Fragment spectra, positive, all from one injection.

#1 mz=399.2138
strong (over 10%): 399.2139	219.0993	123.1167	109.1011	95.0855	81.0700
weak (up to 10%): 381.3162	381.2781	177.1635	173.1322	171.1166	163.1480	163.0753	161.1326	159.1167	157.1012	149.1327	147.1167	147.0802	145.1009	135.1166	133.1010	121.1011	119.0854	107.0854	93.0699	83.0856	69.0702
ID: C22H32NaO5+; most likely C22H32O5 as [M+Na]+. No structure assigned. Estimated probability 0.97. Observed at 6.5 min.

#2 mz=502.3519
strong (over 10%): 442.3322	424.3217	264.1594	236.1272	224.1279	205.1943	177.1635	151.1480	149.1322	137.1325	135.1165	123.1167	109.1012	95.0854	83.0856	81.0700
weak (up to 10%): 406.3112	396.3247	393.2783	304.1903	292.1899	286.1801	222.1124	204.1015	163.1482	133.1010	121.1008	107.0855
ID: C30H48NO5+; most likely C30H47NO5 as [M+H]+. No structure assigned. Estimated probability 0.95. Observed at 6.5 min.

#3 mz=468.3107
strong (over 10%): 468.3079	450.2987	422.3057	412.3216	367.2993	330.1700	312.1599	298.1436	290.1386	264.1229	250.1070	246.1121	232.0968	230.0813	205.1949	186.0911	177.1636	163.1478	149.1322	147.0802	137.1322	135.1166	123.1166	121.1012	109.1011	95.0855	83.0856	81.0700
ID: Composition C29H42NO4+; not identified further. Estimated probability 0.99. Observed at 6.5 min.

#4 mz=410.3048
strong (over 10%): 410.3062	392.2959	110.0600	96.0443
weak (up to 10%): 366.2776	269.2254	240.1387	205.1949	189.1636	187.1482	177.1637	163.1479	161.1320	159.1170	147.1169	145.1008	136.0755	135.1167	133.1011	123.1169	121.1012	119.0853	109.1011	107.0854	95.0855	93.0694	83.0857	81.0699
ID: Composition C27H40NO2+; not identified further. Estimated probability 0.96. Observed at 6.5 min.

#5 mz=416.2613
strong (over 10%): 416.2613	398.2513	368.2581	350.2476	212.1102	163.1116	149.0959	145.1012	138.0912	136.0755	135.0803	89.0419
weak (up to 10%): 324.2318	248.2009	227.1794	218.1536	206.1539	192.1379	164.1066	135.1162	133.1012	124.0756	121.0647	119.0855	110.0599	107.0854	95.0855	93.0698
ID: Tentative composition C25H38NO2S+. Estimated probability 0.72. Observed at 6.5 min.

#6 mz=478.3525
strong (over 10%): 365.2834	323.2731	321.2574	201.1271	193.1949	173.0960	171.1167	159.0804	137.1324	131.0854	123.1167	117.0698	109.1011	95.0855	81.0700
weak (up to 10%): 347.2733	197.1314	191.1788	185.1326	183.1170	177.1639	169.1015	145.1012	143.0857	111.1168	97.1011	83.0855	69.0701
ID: C28H48NO5+; most likely C28H44O5 as [M+NH4]+. No structure assigned. Estimated probability 0.99. Observed at 6.5 min.

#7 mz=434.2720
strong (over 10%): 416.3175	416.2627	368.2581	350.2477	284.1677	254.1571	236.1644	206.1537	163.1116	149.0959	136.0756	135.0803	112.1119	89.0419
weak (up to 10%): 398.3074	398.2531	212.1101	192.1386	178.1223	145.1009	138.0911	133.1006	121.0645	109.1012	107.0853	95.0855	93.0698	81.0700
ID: Composition C25H40NO3S+; not identified further. Estimated probability 0.95. Observed at 6.5 min.

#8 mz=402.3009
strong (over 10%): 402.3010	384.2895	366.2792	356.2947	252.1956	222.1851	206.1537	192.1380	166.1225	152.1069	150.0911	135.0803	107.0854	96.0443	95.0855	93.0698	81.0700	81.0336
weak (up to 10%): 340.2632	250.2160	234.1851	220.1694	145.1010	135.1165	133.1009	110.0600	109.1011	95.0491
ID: Composition C25H40NO3+; not identified further. Estimated probability 1.00. Observed at 6.5 min.

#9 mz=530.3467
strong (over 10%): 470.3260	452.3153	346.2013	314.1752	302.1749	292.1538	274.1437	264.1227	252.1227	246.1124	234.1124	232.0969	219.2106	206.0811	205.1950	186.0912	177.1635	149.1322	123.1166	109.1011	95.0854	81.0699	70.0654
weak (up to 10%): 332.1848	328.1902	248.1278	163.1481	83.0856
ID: C31H48NO6+; most likely C31H47NO6 as [M+H]+. No structure assigned. Estimated probability 0.97. Observed at 6.6 min.

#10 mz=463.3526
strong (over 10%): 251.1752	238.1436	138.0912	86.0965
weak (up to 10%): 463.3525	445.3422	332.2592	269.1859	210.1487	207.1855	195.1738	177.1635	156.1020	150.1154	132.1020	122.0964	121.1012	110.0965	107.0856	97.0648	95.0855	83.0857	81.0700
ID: Composition C27H47N2O4+; not identified further. Likely class: Peptidomimetics. Estimated probability 0.98. Observed at 6.6 min.

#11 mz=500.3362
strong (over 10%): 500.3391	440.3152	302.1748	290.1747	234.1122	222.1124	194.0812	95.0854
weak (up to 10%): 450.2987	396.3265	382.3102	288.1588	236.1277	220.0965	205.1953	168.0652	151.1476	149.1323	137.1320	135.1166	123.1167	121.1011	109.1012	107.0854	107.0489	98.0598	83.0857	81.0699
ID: C30H46NO5+; most likely C30H45NO5 as [M+H]+. No structure assigned. Estimated probability 0.99. Observed at 6.6 min.

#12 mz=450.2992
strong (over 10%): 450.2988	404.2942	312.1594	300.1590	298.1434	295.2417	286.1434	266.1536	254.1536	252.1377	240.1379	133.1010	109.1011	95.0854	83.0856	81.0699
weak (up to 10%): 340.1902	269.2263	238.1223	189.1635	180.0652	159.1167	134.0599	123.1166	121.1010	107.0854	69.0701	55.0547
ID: Composition C29H40NO3+; not identified further. Estimated probability 0.96. Observed at 6.7 min.

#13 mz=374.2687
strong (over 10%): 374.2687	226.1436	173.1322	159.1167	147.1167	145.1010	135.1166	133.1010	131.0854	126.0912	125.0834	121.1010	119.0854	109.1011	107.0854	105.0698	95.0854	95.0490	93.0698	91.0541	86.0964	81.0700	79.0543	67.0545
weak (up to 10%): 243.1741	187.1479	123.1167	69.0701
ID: C23H36NO3+; most likely C23H35NO3 as [M+H]+. No structure assigned. Estimated probability 0.86. Observed at 6.7 min.

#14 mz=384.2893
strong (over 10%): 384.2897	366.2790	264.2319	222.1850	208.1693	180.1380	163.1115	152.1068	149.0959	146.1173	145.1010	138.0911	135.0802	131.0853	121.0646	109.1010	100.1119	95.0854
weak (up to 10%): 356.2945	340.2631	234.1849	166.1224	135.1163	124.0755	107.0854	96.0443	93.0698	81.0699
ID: Composition C25H38NO2+; not identified further. Estimated probability 1.00. Observed at 6.7 min.

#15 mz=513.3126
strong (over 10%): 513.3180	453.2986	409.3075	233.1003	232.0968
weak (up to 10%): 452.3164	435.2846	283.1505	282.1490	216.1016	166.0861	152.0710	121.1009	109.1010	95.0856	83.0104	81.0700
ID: No confident match or formula. Observed at 6.7 min.

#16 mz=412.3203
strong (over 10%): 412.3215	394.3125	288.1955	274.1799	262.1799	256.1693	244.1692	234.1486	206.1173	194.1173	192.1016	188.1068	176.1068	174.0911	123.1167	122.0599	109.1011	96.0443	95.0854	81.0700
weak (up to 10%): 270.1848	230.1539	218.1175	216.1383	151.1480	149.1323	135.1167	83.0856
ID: Tentative composition C27H42NO2+. Estimated probability 0.76. Observed at 6.7 min.

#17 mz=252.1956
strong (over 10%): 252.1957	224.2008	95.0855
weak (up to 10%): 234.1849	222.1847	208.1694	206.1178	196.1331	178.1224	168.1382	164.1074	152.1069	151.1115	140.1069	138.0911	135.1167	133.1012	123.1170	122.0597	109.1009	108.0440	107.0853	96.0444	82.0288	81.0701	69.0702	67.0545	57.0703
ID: Composition C15H26NO2+; not identified further. Estimated probability 1.00. Observed at 6.7 min.

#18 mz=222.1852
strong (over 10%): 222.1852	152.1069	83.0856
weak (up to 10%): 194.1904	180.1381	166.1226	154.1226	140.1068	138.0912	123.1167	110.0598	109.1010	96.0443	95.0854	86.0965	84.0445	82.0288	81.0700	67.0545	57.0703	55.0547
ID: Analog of *NCCCCC with * = one 10:3 acyl chain; mass difference -14.0157, -CH2. Ion C14H24NO+, neutral C14H23NO. Likely change: one CH2 fewer (demethylated form or lower homolog). Observed at 6.8 min.

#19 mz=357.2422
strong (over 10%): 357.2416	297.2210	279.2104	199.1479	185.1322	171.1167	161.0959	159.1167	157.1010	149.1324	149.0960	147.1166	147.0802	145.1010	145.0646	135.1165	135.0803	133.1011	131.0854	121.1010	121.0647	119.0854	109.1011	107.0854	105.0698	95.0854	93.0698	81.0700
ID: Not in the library, but it fragments like Pregnenolone acetate (CC(=O)OC1CCC2(C)C(=CCC3C2CCC2(C)C(C(C)=O)CCC32)C1) offset by -2.0157 = -H2. So [M+H]+ of C23H32O3. The formula is firmer than the structure. Observed at 6.8 min.

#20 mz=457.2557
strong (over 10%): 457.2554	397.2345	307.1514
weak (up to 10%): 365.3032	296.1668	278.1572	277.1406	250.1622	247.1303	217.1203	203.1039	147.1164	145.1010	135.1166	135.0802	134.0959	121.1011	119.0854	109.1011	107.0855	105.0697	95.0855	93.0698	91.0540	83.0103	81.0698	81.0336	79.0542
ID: C25H38NaO6+; most likely C25H38O6 as [M+Na]+. No structure assigned. Estimated probability 0.99. Observed at 6.8 min.

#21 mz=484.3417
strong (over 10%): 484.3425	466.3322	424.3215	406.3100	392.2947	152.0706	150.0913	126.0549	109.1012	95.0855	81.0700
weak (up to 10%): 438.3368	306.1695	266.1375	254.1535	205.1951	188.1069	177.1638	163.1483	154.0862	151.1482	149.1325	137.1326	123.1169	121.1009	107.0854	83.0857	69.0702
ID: Composition C30H46NO4+; not identified further. Estimated probability 0.99. Observed at 6.8 min.

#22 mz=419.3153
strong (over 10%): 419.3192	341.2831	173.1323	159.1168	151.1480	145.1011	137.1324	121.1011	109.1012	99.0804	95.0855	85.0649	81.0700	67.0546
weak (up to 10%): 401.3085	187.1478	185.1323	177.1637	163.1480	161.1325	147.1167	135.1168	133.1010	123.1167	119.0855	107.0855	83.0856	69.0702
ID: Composition C26H43O4+; not identified further. Estimated probability 0.97. Observed at 6.9 min.

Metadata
Source given for the study: environmental samples
Instrument: Q Exactive
Preparation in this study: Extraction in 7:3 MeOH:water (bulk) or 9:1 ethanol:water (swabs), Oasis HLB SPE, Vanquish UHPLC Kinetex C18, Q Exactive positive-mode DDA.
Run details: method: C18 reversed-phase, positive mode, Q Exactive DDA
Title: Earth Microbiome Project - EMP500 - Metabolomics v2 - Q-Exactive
